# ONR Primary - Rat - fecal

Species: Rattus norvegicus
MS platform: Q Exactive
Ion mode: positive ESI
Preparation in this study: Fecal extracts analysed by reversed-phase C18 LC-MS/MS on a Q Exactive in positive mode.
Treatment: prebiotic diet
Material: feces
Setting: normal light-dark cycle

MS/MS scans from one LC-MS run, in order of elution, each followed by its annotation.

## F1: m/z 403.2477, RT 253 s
strong (>30%): 367.228 [C24H31O3+ (loss of 2 H2O)] 385.237 [C24H33O4+ (loss of H2O)] 403.248 [C24H35O5+ precursor]
medium (5-30%): 81.070 [C6H9+] 93.070 [C7H9+] 95.086 [C7H11+] 101.060 [C5H9O2+] 107.086 [C8H11+] 119.086 [C9H11+] 127.076 [C7H11O2+] 147.117 [C11H15+] 159.117 [C12H15+] 173.097 [C12H13O+] 259.169 [C17H23O2+] 277.141 339.231 [C23H31O2+ (loss of CH2O2 + H2O)] 349.216 [C24H29O2+ (loss of 3 H2O)] 357.243 [C23H33O3+ (loss of CH2O2)]
Interpretation: Composition C24H35O5+; not identified further.

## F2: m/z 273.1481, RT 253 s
strong (>30%): 227.143 [C16H19O+ (loss of CH2O2)] 273.149 [C17H21O3+ precursor]
medium (5-30%): 107.086 [C8H11+] 133.065 [C9H9O+] 147.080 [C10H11O+] 171.080 [C12H11O+] 185.096 [C13H13O+ (loss of C4H8O2)] 228.146 255.138 [C17H19O2+ (loss of H2O)]
weak (<5%): 69.070 81.070 [C6H9+] 95.086 [C7H11+] 107.049 145.065 157.065 159.081 199.111 255.211
Interpretation: Composition C17H21O3+; not identified further.

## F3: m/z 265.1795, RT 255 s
strong (>30%): 205.159 [C14H21O+ (loss of C2H4O2)] 265.179 [C16H25O3+ precursor]
medium (5-30%): 81.070 [C6H9+] 93.070 [C7H9+] 95.086 [C7H11+] 107.086 [C8H11+] 109.101 [C8H13+] 119.086 [C9H11+] 121.101 [C9H13+] 135.080 [C9H11O+] 137.097 [C9H13O+] 145.101 [C11H13+] 149.096 [C10H13O+] 163.112 [C11H15O+] 187.148 [C14H19+ (loss of C2H6O3)] 201.164 [C15H21+ (loss of CH2O2 + H2O)] 229.160 [C16H21O+ (loss of 2 H2O)] 247.168
Interpretation: Composition C16H25O3+; not identified further.

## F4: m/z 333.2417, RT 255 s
strong (>30%): 333.242 [C21H33O3+ precursor]
medium (5-30%): 81.070 [C6H9+] 93.070 [C7H9+] 95.086 [C7H11+] 107.085 [C8H11+] 119.086 [C9H11+] 121.101 [C9H13+] 133.101 [C10H13+] 135.117 [C10H15+] 145.101 [C11H13+] 147.117 [C11H15+] 149.133 [C11H17+] 159.117 [C12H15+] 161.133 [C12H17+] 173.133 [C13H17+] 175.148 [C13H19+] 297.220 315.231 [C21H31O2+ (loss of H2O)]
Interpretation: Likely formula C21H32O3 ([M+H]+, ion C21H33O3+). Likely class: Steroids and steroid derivatives.
Candidates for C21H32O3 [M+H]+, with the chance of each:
- CC12CCC3C(CCC4CC(O)CCC43C)C1CC=C2C(=O)CO (in silico): 0.10
- Alfaxalone, CC(=O)C1CCC2C3CCC4CC(O)CCC4(C)C3C(=O)CC12C: 0.07
- CC(=O)C1=CC(O)C2C3CCC4CC(O)CCC4(C)C3CCC12C: 0.06
- CC(=O)C1CC2C3CCC4CC(O)CCC4(C)C3CCC2(C)C1=O: 0.04
- CC(=O)C12OC1CC1C3CCC4CC(O)CCC4(C)C3CCC12C: 0.03
- none of these: 0.70

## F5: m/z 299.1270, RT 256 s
strong (>30%): 107.049 [C7H7O+ (*Cc1cccc(O)c1)] 133.065 [C9H9O+]
medium (5-30%): 145.065 [C10H9O+] 149.060 [C9H9O2+] 235.112 [C17H15O+ (loss of CH2O2 + H2O)] 245.096 [C18H13O+ (loss of 3 H2O)] 263.106 [C18H15O2+ (loss of 2 H2O)] 281.117 [C18H17O3+ (loss of H2O)] 299.127 [C18H19O4+ precursor]
weak (<5%): 105.070 [C8H9+] 108.052 121.065 [C8H9O+] 131.086 134.068 159.080 [C11H11O+] 161.060 [C10H9O2+] 248.083 253.195
Interpretation: Level 2: Enterolactone | C18H18O4 | [M+H]+ | c1cc(O)cc(CC2COC(=O)C2Cc2cccc(O)c2)c1

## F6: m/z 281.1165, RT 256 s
strong (>30%): 133.065 [C9H9O+]
medium (5-30%): 107.049 [C7H7O+] 149.060 [C9H9O2+] 245.096 [C18H13O+ (loss of 2 H2O)] 263.106 [C18H15O2+ (loss of H2O)] 281.117 [C18H17O3+ precursor]
weak (<5%): 105.070 134.068
Interpretation: Composition C18H17O3+; not identified further.
Candidates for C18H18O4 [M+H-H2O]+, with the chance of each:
- Enterolactone, O=C1OCC(Cc2cccc(O)c2)C1Cc1cccc(O)c1: 0.30
- none of these: 0.70

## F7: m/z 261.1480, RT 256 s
strong (>30%): 99.044 [C5H7O2+] 199.112 [C14H15O+ (loss of C2H6O2)] 215.143 [C15H19O+ (loss of CH2O2)] 243.138 [C16H19O2+ (loss of H2O)] 261.148 [C16H21O3+ precursor]
medium (5-30%): 101.060 [C5H9O2+] 119.086 [C9H11+] 133.101 [C10H13+] 135.080 [C9H11O+] 147.080 [C10H11O+] 159.080 [C11H11O+] 161.096 [C11H13O+] 173.096 [C12H13O+ (loss of C4H8O2)] 173.132 [C13H17+ (loss of C3H4O3)] 183.117 [C14H15+ (loss of C2H6O3)] 197.132 [C15H17+ (loss of CH2O2 + H2O)] 201.127 [C14H17O+ (loss of C2H4O2)] 225.127 [C16H17O+ (loss of 2 H2O)]
Interpretation: Likely formula C16H20O3 ([M+H]+, ion C16H21O3+).
Candidates, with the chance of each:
- CC(O)C=CC1C=CC(=O)C1=CCCCCCC(=O)O as [M+H-H2O]+: 0.05
- CC=CCC1C=CC(=O)C1=CCC1CCCC(=O)O1 as [M+H]+: 0.05
- none of these: 0.90

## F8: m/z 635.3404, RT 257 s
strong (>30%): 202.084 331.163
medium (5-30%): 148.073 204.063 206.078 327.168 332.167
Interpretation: Unassigned.

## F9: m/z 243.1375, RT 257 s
strong (>30%): 199.112 [C14H15O+ (loss of C2H4O)] 215.143 [C15H19O+ (loss of CO)] 243.138 [C16H19O2+ precursor]
medium (5-30%): 135.080 [C9H11O+] 159.081 [C11H11O+ (loss of C5H8O)] 163.075 [C10H11O2+ (loss of C6H8)] 173.096 [C12H13O+ (loss of C4H6O)] 183.117 [C14H15+ (loss of C2H4O2)] 186.105 [C13H14O+•] 187.112 [C13H15O+ (loss of C3H4O)] 197.132 [C15H17+ (loss of CH2O2)] 201.127 [C14H17O+ (loss of C2H2O)] 225.128 [C16H17O+ (loss of H2O)]
weak (<5%): 143.085 [C11H11+] 145.101 [C11H13+ (loss of C5H6O2)] 147.080 [C10H11O+ (loss of C6H8O)] 155.085 [C12H11+ (loss of C4H8O2)] 173.132 [C13H17+ (loss of C3H2O2)]
Interpretation: Composition C16H19O2+; not identified further.

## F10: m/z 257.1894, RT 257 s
strong (>30%): 171.117 [C13H15+ (loss of C5H10O)] 257.190 [C18H25O+ precursor]
medium (5-30%): 135.117 [C10H15+] 140.068 147.117 [C11H15+] 169.101 [C13H13+ (loss of C5H12O)] 172.120 175.148 [C13H19+ (loss of C5H6O)] 211.148 [C16H19+ (loss of C2H6O)]
weak (<5%): 81.070 95.086 109.101 [C8H13+] 121.101 [C9H13+] 145.101 156.094 161.133 [C12H17+ (loss of C6H8O)] 197.133 239.179 [C18H23+ (loss of H2O)]
Interpretation: Composition C18H25O+; not identified further.

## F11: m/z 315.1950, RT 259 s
strong (>30%): 251.181 269.190 [C19H25O+ (loss of CH2O2)] 297.221 315.195 [C20H27O3+ precursor]
medium (5-30%): 81.070 [C6H9+] 93.070 [C7H9+] 95.086 [C7H11+] 105.070 [C8H9+] 107.086 [C8H11+] 119.086 [C9H11+] 121.101 [C9H13+] 133.101 [C10H13+] 145.101 [C11H13+] 147.117 [C11H15+] 159.116 [C12H15+] 173.132 [C13H17+] 185.132 [C14H17+] 199.148 [C15H19+]
Interpretation: Composition C20H27O3+; not identified further.
Candidates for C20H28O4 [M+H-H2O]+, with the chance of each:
- CC(C)c1ccc2c(c1)C(OO)CC1C(C)(C(=O)O)CCCC21C: 0.07
- 9-Hydroxy-15-oxokaur-16-en-19-oic acid, C=C1C(=O)C23CCC4C(C)(C(=O)O)CCCC4(C)C2(O)CCC1C3: 0.05
- CC(C)(O)c1ccc2c(c1)C(O)CC1C(C)(C(=O)O)CCCC21C: 0.04
- none of these: 0.84

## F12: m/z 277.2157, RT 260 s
strong (>30%): 81.070 [C6H9+] 93.070 [C7H9+] 107.086 [C8H11+] 121.101 [C9H13+] 135.117 [C10H15+] 277.216 [C18H29O2+ precursor]
medium (5-30%): 67.055 [C5H7+] 79.054 [C6H7+] 95.086 [C7H11+] 109.101 [C8H13+] 133.102 [C10H13+] 145.101 [C11H13+] 147.117 [C11H15+] 149.132 [C11H17+] 161.132 [C12H17+] 163.113 [C11H15O+] 231.138 231.174 [C16H23O+ (loss of C2H6O)]
Interpretation: Composition C18H29O2+; not identified further.

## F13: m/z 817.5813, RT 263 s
strong (>30%): 355.263 [C24H35O2+] 373.274 [C24H37O3+]
medium (5-30%): 81.070 [C6H9+] 135.117 [C10H15+] 159.118 [C12H15+] 161.133 [C12H17+] 213.164 [C16H21+] 319.242 [C24H31+] 337.253 [C24H33O+] 356.268 374.277 391.285 [C24H39O4+]
weak (<5%): 105.070 [C8H9+] 121.102 147.118 [C11H15+] 193.123 245.154 309.259
Interpretation: Composition C48H81O10+; not identified further.
Candidates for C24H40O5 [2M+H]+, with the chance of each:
- Muricholic acid, CC(CCC(=O)O)C1CCC2C3C(O)C(O)C4CC(O)CCC4(C)C3CCC12C: 0.30
- none of these: 0.70

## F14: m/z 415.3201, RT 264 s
strong (>30%): 81.070 [C6H9+] 83.086 [C6H11+] 95.085 [C7H11+] 105.070 [C8H9+] 107.086 [C8H11+] 109.101 [C8H13+] 119.085 [C9H11+] 121.101 [C9H13+] 133.101 [C10H13+] 145.101 [C11H13+] 147.117 [C11H15+] 157.101 [C12H13+] 159.117 [C12H15+] 161.133 [C12H17+] 199.148 [C15H19+] 379.300 [C27H39O+ (loss of 2 H2O)] 397.311 [C27H41O2+ (loss of H2O)] 415.325 [C27H43O3+ precursor]
Interpretation: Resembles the [M+H-H2O]+ spectrum of cholestan-6-oxo-3,5-diol (LMST01010126) (CC(C)CCCC(C)C1CCC2C3CC(=O)C4(O)CC(O)CCC4(C)C3CCC12C, m/z 401.3414); the precursor differs by +O -H2. That gives C27H43O3+. Reads as CH2 oxidized to a carbonyl. The link is tentative.

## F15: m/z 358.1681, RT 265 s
strong (>30%): 243.138 [C16H19O2+] 261.148 [C16H21O3+ (loss of CH7NO2S)] 341.142 [C17H25O5S+ (loss of NH3)]
medium (5-30%): 99.044 [C5H7O2+] 199.112 [C14H15O+] 215.143 [C15H19O+] 227.074 [C11H15O3S+] 244.142 262.152
weak (<5%): 133.101 148.088 201.128 225.128 323.132 342.146
Interpretation: Composition C17H28NO5S+; not identified further.

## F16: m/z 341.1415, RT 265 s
strong (>30%): 227.074 [C11H15O3S+] 243.138 [C16H19O2+ (loss of CH6O3S)] 261.148 [C16H21O3+ (loss of CH4O2S)]
medium (5-30%): 81.070 [C6H9+] 95.086 [C7H11+] 99.044 [C5H7O2+] 107.085 [C8H11+] 133.101 [C10H13+] 145.102 [C11H13+] 148.088 171.117 [C13H15+] 199.111 [C14H15O+] 199.148 [C15H19+] 215.143 [C15H19O+] 244.141 305.224 323.237 341.141 [C17H25O5S+ precursor]
Interpretation: Composition C17H25O5S+; not identified further. This ion alone may not settle the call.

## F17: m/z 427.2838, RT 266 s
strong (>30%): 69.070 [C5H9+] 81.070 [C6H9+] 88.076 95.086 [C7H11+] 107.086 [C8H11+] 109.101 [C8H13+] 145.101 [C11H13+] 257.154 [C17H21O2+] 275.165 [C17H23O3+] 409.275 [C27H37O3+ (loss of H2O)] 427.290
medium (5-30%): 105.070 [C8H9+] 119.086 [C9H11+] 121.101 [C9H13+] 135.117 [C10H15+] 157.101 [C12H13+] 161.132 [C12H17+] 239.143 [C17H19O+]
Interpretation: Composition C27H39O4+; not identified further.

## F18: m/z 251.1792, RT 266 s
strong (>30%): 209.133 [C16H17+ (loss of C3H6)] 251.180 [C19H23+ precursor]
medium (5-30%): 81.070 [C6H9+] 107.086 [C8H11+] 167.085 [C13H11+ (loss of C6H12)] 181.102 [C14H13+ (loss of C5H10)] 195.117 [C15H15+ (loss of C4H8)]
weak (<5%): 67.055 [C5H7+] 93.070 95.086 [C7H11+] 109.102 121.101 [C9H13+] 143.085 [C11H11+] 169.102 194.109 207.116 208.124 236.156
Interpretation: Composition C19H23+; not identified further.

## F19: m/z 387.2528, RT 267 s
strong (>30%): 287.200 351.232 [C24H31O2+ (loss of 2 H2O)] 369.242 [C24H33O3+ (loss of H2O)] 387.253 [C24H35O4+ precursor]
medium (5-30%): 81.070 93.070 95.086 [C7H11+] 101.060 107.086 [C8H11+] 119.086 [C9H11+] 145.102 [C11H13+] 147.117 [C11H15+] 157.101 [C12H13+] 159.117 [C12H15+] 175.112 [C12H15O+] 243.137 [C16H19O2+] 333.222 [C24H29O+ (loss of 3 H2O)] 370.244
Interpretation: Level 3: related to the [M+H-H2O]+ ion of a known compound, CC(CCC(=O)O)C1CCC2C3CC(=O)C4CC(O)CCC4(C)C3CCC12C, with +O -H2 (+13.9793 Da). Ion formula C24H35O4+. Treat the relationship as a lead only.

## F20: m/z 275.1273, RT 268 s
strong (>30%): 275.128 [C16H19O4+ precursor]
medium (5-30%): 95.086 [C7H11+] 105.070 [C8H9+] 121.101 [C9H13+] 133.065 [C9H9O+] 151.076 [C9H11O2+] 162.068 [C10H10O2+•] 173.132 [C13H17+] 179.070 [C10H11O3+ (loss of C6H8O)] 229.195
weak (<5%): 81.070 [C6H9+] 107.085 [C8H11+] 133.101 [C10H13+] 145.101 [C11H13+] 149.060 [C9H9O2+] 159.117 [C12H15+] 161.060 [C10H9O2+] 257.118 [C16H17O3+ (loss of H2O)]
Interpretation: Composition C16H19O4+; not identified further.

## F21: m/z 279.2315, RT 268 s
strong (>30%): 67.055 [C5H7+] 81.070 [C6H9+] 85.101 [C6H13+] 95.086 [C7H11+] 109.101 [C8H13+] 113.096 [C7H13O+] 279.232 [C18H31O2+ precursor]
medium (5-30%): 69.070 [C5H9+] 93.070 [C7H9+] 107.086 [C8H11+] 121.101 [C9H13+] 123.117 [C9H15+] 133.101 [C10H13+] 135.117 [C10H15+] 137.133 [C10H17+] 149.133 [C11H17+] 173.133 261.221 [C18H29O+ (loss of H2O)]
Interpretation: Composition C18H31O2+; not identified further.

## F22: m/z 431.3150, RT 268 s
strong (>30%): 81.070 [C6H9+] 95.085 [C7H11+] 107.085 [C8H11+] 109.101 [C8H13+] 119.086 [C9H11+] 121.101 [C9H13+] 133.102 [C10H13+] 145.101 [C11H13+] 147.117 [C11H15+] 159.117 [C12H15+] 395.255 395.299 413.305 [C27H41O3+ (loss of H2O)]
medium (5-30%): 69.070 [C5H9+] 135.117 [C10H15+] 161.133 [C12H17+] 273.148 [C17H21O3+] 413.261
Interpretation: Composition C27H43O4+; not identified further.

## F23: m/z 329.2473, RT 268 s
strong (>30%): 121.101 [C9H13+] 147.117 [C11H15+] 161.133 [C12H17+] 255.211 [C19H27+ (loss of C3H6O2)] 311.236 [C22H31O+ (loss of H2O)] 329.247 [C22H33O2+ precursor]
medium (5-30%): 81.070 [C6H9+] 95.086 [C7H11+] 107.086 [C8H11+] 109.101 [C8H13+] 119.086 [C9H11+] 133.101 [C10H13+] 135.117 [C10H15+] 145.101 [C11H13+] 149.133 [C11H17+] 159.117 [C12H15+] 173.132 [C13H17+] 175.149 [C13H19+]
Interpretation: Composition C22H33O2+; not identified further.

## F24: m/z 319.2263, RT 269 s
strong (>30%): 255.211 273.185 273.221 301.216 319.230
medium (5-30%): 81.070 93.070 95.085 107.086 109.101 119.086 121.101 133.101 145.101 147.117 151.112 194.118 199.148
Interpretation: No confident match or formula.

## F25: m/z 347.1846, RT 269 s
strong (>30%): 255.174 [C18H23O+ (loss of C2H4O4)] 283.170 [C19H23O2+ (loss of CH2O2 + H2O)] 301.178 347.184 [C20H27O5+ precursor]
medium (5-30%): 85.065 [C5H9O+] 95.086 [C7H11+] 107.086 [C8H11+] 119.086 [C9H11+] 121.101 [C9H13+] 145.102 [C11H13+] 147.117 [C11H15+] 165.052 227.143 [C16H19O+] 237.164 [C18H21+] 254.199 255.211 329.174 [C20H25O4+ (loss of H2O)] 329.246
Interpretation: Composition C20H27O5+; not identified further.

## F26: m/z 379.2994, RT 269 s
strong (>30%): 109.101 [C8H13+] 379.300 [C27H39O+ precursor]
medium (5-30%): 81.070 [C6H9+] 95.085 [C7H11+] 105.071 [C8H9+] 107.086 [C8H11+] 119.086 [C9H11+] 143.086 [C11H11+] 145.101 [C11H13+] 157.102 [C12H13+] 159.117 [C12H15+] 169.102 [C13H13+] 171.118 [C13H15+] 211.148 [C16H19+] 225.164 [C17H21+] 251.180 [C19H23+] 253.195 [C19H25+] 361.291
Interpretation: Likely formula C27H42O3 ([M+H-2H2O]+, ion C27H39O+). Likely class: Steroids and steroid derivatives.

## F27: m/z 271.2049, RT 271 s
strong (>30%): 253.196 [C19H25+ (loss of H2O)] 271.205 [C19H27O+ precursor]
medium (5-30%): 81.070 [C6H9+] 107.086 [C8H11+] 121.101 [C9H13+] 123.117 [C9H15+] 131.086 [C10H11+] 133.102 [C10H13+] 143.086 [C11H11+] 145.101 [C11H13+] 147.117 [C11H15+] 159.117 [C12H15+] 173.133 [C13H17+ (loss of C6H10O)] 185.133 [C14H17+ (loss of C5H10O)] 197.133 [C15H17+ (loss of C4H10O)] 199.148 [C15H19+ (loss of C4H8O)] 211.149 [C16H19+ (loss of C3H8O)] 243.212
Interpretation: Composition C19H27O+; not identified further.

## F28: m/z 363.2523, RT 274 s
strong (>30%): 107.086 [C8H11+] 159.117 [C12H15+] 253.195 [C19H25+] 327.231 [C22H31O2+ (loss of 2 H2O)] 345.242 [C22H33O3+ (loss of H2O)]
medium (5-30%): 81.070 [C6H9+] 95.086 [C7H11+] 105.070 [C8H9+] 109.101 [C8H13+] 121.101 [C9H13+] 133.101 [C10H13+] 145.101 [C11H13+] 147.117 [C11H15+] 161.132 [C12H17+] 185.132 [C14H17+] 251.179 [C19H23+] 271.205 [C19H27O+ (loss of C3H8O3)] 281.225 [C21H29+ (loss of CH6O4)]
Interpretation: Likely formula C22H34O4 ([M+H]+, ion C22H35O4+).
Candidates, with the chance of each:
- Dinorhyocholic acid, CC(C(=O)O)C1CCC2C3C(O)C(O)C4CC(O)CCC4(C)C3CCC12C as [M+H-H2O]+: 0.12
- CC1C(=O)OC2CC3C4CCC5CC(O)C(O)CC5(C)C4CCC3(C)C21 as [M+H]+: 0.09
- CC(C(=O)O)C1CCC2C3CCC4CC(O)CCC4(C)C3C(=O)CC12C as [M+H]+: 0.08
- Dinoravicholic acid, CC(C(=O)O)C1C(O)CC2C3C(O)CC4CC(O)CCC4(C)C3CCC21C as [M+H-H2O]+: 0.07
- none of these: 0.64

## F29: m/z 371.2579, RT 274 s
strong (>30%): 353.248 [C24H33O2+ (loss of H2O)] 371.258 [C24H35O3+ precursor]
medium (5-30%): 81.070 [C6H9+] 107.085 [C8H11+] 109.101 [C8H13+] 119.085 [C9H11+] 133.101 [C10H13+] 145.101 [C11H13+] 147.117 [C11H15+] 157.101 [C12H13+] 159.117 [C12H15+] 173.132 [C13H17+] 175.111 [C12H15O+] 199.148 [C15H19+] 211.148 [C16H19+] 271.205 325.252 [C23H33O+ (loss of CH2O2)] 335.236 [C24H31O+ (loss of 2 H2O)]
Interpretation: Composition C24H35O3+; not identified further.
